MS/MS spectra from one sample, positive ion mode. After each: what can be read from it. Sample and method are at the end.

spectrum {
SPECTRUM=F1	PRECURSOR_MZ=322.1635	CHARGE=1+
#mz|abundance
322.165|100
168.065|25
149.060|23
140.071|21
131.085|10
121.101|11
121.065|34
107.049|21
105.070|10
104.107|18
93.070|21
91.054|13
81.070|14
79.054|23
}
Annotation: Tentative composition C17H24NO5+. Retention 170 s.
Peak assignments: 322.165: C17H24NO5+ precursor | 168.065: C8H10NO3+ (C9H14O2 lost) | 149.060: C9H9O2+ (C8H15NO3 lost) | 140.071: C7H10NO2+ (C10H14O3 lost) | 131.085: C10H11+ (C7H13NO5 lost) | 121.101: C9H13+ | 121.065: C8H9O+ | 107.049: C7H7O+ | 105.070: C8H9+ | 104.107: C5H14NO+ | 93.070: C7H9+ | 91.054: C7H7+ | 81.070: C6H9+ | 79.054: C6H7+

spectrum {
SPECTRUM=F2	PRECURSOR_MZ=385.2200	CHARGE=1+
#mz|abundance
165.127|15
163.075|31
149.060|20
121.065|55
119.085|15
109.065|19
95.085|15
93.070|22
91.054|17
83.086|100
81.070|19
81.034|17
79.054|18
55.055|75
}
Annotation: Tentative composition C20H33O7+. Retention 194 s.
Peak assignments: 165.127: C11H17O+ | 163.075: C10H11O2+ | 149.060: C9H9O2+ | 121.065: C8H9O+ | 119.085: C9H11+ | 109.065: C7H9O+ | 95.085: C7H11+ | 93.070: C7H9+ | 91.054: C7H7+ | 83.086: C6H11+ | 81.070: C6H9+ | 81.034: C5H5O+ | 79.054: C6H7+ | 55.055: C4H7+

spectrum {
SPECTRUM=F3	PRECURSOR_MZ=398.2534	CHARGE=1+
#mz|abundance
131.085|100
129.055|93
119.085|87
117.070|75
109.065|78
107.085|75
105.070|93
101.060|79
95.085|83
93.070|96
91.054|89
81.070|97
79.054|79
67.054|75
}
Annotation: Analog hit: 7-hydroxy-1,4a-dimethyl-9-oxo-7-propan-2-yl-2,3,4,4b,5,6,10,10a-octahydrophenanthrene-1-carboxylic acid | CC(C)C1(O)C=C2C(=O)CC3C(C)(C(=O)O)CCCC3(C)C2CC1 | [M+NH4]+ | delta +46.0055 | +CH2O2. Ion C21H36NO6+, neutral C21H32O6. The link is tentative. Retention 186 s.
Peak assignments: 131.085: C10H11+ | 119.085: C9H11+ | 117.070: C9H9+ | 109.065: C7H9O+ | 107.085: C8H11+ | 105.070: C8H9+ | 101.060: C5H9O2+ | 95.085: C7H11+ | 93.070: C7H9+ | 91.054: C7H7+ | 81.070: C6H9+ | 79.054: C6H7+ | 67.054: C5H7+

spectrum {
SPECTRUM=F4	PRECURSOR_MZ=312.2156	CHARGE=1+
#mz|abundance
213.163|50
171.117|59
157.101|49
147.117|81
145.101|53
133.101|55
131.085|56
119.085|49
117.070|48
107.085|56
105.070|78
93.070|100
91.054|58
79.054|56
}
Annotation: C17H30NO4+; most likely C17H26O4 as [M+NH4]+. No structure assigned. Retention 189 s.
Candidates for C17H26O4 [M+NH4]+, with the chance of each: CCCC(O)C=CC1CCC(O)C1CC#CCCC(=O)O: 18% | CCC(O)C=CC1CCC(O)C1CC#CCCCC(=O)O: 9% | something else: 73%
Peak assignments: 213.163: C16H21+ (CH9NO4 lost) | 171.117: C13H15+ (C4H15NO4 lost) | 157.101: C12H13+ (C5H17NO4 lost) | 147.117: C11H15+ (C6H15NO4 lost) | 145.101: C11H13+ (C6H17NO4 lost) | 133.101: C10H13+ (C7H17NO4 lost) | 131.085: C10H11+ (C7H19NO4 lost) | 119.085: C9H11+ (C8H19NO4 lost) | 117.070: C9H9+ (C8H21NO4 lost) | 107.085: C8H11+ | 105.070: C8H9+ | 93.070: C7H9+ | 91.054: C7H7+ | 79.054: C6H7+

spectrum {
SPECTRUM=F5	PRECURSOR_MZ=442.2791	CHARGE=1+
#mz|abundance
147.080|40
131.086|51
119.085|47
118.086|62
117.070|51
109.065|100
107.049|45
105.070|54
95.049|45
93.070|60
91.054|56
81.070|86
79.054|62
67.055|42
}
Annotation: The ion is C23H40NO7+. Retention 173 s.
Peak assignments: 147.080: C10H11O+ | 131.086: C10H11+ | 119.085: C9H11+ | 117.070: C9H9+ | 109.065: C7H9O+ | 107.049: C7H7O+ | 105.070: C8H9+ | 95.049: C6H7O+ | 93.070: C7H9+ | 91.054: C7H7+ | 81.070: C6H9+ | 79.054: C6H7+ | 67.055: C5H7+

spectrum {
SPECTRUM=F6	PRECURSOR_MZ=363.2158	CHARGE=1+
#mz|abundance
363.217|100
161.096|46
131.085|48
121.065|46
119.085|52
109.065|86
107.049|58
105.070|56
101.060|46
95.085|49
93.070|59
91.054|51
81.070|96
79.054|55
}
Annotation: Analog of 4-acetyloxy-8-(3-oxo-2-pent-2-enylcyclopenten-1-yl)octanoic acid (CCC=CCC1=C(CCCCC(CCC(=O)O)OC(C)=O)CCC1=O); mass difference +12.0000, +C. Ion C21H31O5+, neutral C21H30O5. The formula is firmer than the structure. Retention 180 s.
Peak assignments: 363.217: C21H31O5+ precursor | 161.096: C11H13O+ | 131.085: C10H11+ | 121.065: C8H9O+ | 119.085: C9H11+ | 109.065: C7H9O+ | 107.049: C7H7O+ | 105.070: C8H9+ | 95.085: C7H11+ | 93.070: C7H9+ | 91.054: C7H7+ | 81.070: C6H9+ | 79.054: C6H7+

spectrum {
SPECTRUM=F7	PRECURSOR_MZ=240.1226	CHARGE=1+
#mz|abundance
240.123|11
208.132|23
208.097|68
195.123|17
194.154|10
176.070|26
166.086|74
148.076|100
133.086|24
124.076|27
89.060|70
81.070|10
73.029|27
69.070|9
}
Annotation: C12H18NO4+; most likely C12H17NO4 as [M+H]+. No structure assigned. Retention 188 s.
Peak assignments: 240.123: C12H18NO4+ precursor | 208.097: C11H14NO3+ (CH4O lost) | 176.070: C10H10NO2+ (C2H8O2 lost) | 166.086: C9H12NO2+ (C3H6O2 lost) | 148.076: C9H10NO+ (C3H8O3 lost) | 133.086: C6H13O3+ (C6H5NO lost) | 124.076: C7H10NO+ (C5H8O3 lost) | 89.060: C4H9O2+ (C8H9NO2 lost) | 81.070: C6H9+ (C6H9NO4 lost) | 73.029: C3H5O2+ (C9H13NO2 lost) | 69.070: C5H9+ (C7H9NO4 lost)

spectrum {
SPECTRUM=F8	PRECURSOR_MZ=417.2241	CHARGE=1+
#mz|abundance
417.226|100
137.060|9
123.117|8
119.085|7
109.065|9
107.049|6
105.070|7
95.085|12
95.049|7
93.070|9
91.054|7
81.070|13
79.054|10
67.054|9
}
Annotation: C22H34NaO6+; most likely C22H34O6 as [M+Na]+. No structure assigned. Retention 197 s.
Peak assignments: 417.226: C22H34NaO6+ precursor | 137.060: C8H9O2+ | 123.117: C9H15+ | 119.085: C9H11+ | 109.065: C7H9O+ | 107.049: C7H7O+ | 105.070: C8H9+ | 95.085: C7H11+ | 95.049: C6H7O+ | 93.070: C7H9+ | 91.054: C7H7+ | 81.070: C6H9+ | 79.054: C6H7+ | 67.054: C5H7+

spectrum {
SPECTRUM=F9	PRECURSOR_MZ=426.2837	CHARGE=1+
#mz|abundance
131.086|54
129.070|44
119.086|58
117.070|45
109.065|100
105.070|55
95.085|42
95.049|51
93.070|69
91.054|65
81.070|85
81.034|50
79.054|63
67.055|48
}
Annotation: C23H40NO6+; most likely C23H36O6 as [M+NH4]+. No structure assigned. Retention 199 s.
Candidates for C23H36O6 [M+NH4]+, with the chance of each: CCC=CCC=CCC(O)C1CC(O)C(C=CC(O)CC=CCCC(=O)OC)O1: 10% | something else: 90%
Peak assignments: 131.086: C10H11+ | 129.070: C10H9+ | 119.086: C9H11+ | 117.070: C9H9+ | 109.065: C7H9O+ | 105.070: C8H9+ | 95.085: C7H11+ | 95.049: C6H7O+ | 93.070: C7H9+ | 91.054: C7H7+ | 81.070: C6H9+ | 81.034: C5H5O+ | 79.054: C6H7+ | 67.055: C5H7+

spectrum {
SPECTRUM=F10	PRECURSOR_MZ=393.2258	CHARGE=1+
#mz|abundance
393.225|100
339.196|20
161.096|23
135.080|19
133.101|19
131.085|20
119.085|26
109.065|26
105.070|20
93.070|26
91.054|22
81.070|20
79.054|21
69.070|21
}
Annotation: The ion is C22H33O6+. Retention 178 s.
Peak assignments: 393.225: C22H33O6+ precursor | 339.196: C22H27O3+ (3 H2O lost) | 161.096: C11H13O+ | 135.080: C9H11O+ | 133.101: C10H13+ | 131.085: C10H11+ | 119.085: C9H11+ | 109.065: C7H9O+ | 105.070: C8H9+ | 93.070: C7H9+ | 91.054: C7H7+ | 81.070: C6H9+ | 79.054: C6H7+ | 69.070: C5H9+

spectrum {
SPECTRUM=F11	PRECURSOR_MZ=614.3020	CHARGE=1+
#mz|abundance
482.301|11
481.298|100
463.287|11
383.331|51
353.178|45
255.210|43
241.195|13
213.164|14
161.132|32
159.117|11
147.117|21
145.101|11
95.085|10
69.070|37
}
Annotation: C27H52NO10S2+; most likely C27H48O10S2 as [M+NH4]+. No structure assigned. Likely class: Steroids and steroid derivatives. Retention 200 s.
Peak assignments: 481.298: C23H45O10+ (C4H7NS2 lost) | 463.287: C23H43O9+ (C4H9NOS2 lost) | 255.210: C19H27+ | 241.195: C18H25+ | 213.164: C16H21+ | 161.132: C12H17+ | 159.117: C12H15+ | 147.117: C11H15+ | 145.101: C11H13+ | 95.085: C7H11+ | 69.070: C5H9+

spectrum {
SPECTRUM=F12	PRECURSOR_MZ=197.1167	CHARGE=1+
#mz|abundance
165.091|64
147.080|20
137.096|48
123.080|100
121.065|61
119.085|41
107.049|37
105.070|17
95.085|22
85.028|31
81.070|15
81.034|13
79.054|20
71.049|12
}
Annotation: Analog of Methyl jasmonate (CCC=CCC1C(=O)CCC1CC(=O)OC); mass difference -28.0313, -C2H4. That gives C11H16O3 ([M+H]+). The link is tentative. Retention 179 s.
Peak assignments: 165.091: C10H13O2+ (CH4O lost) | 147.080: C10H11O+ (CH6O2 lost) | 137.096: C9H13O+ (C2H4O2 lost) | 123.080: C8H11O+ (C3H6O2 lost) | 121.065: C8H9O+ (C3H8O2 lost) | 119.085: C9H11+ (C2H6O3 lost) | 105.070: C8H9+ (C3H8O3 lost) | 95.085: C7H11+ (C4H6O3 lost) | 81.070: C6H9+ (C5H8O3 lost) | 81.034: C5H5O+ (C6H12O2 lost) | 79.054: C6H7+ (C5H10O3 lost)

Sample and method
Source given for the study: environmental samples
Instrument: Q Exactive
Preparation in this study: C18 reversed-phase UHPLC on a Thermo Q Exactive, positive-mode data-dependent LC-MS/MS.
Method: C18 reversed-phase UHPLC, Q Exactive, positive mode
Study: EMP 500 Metabolomics
Accession: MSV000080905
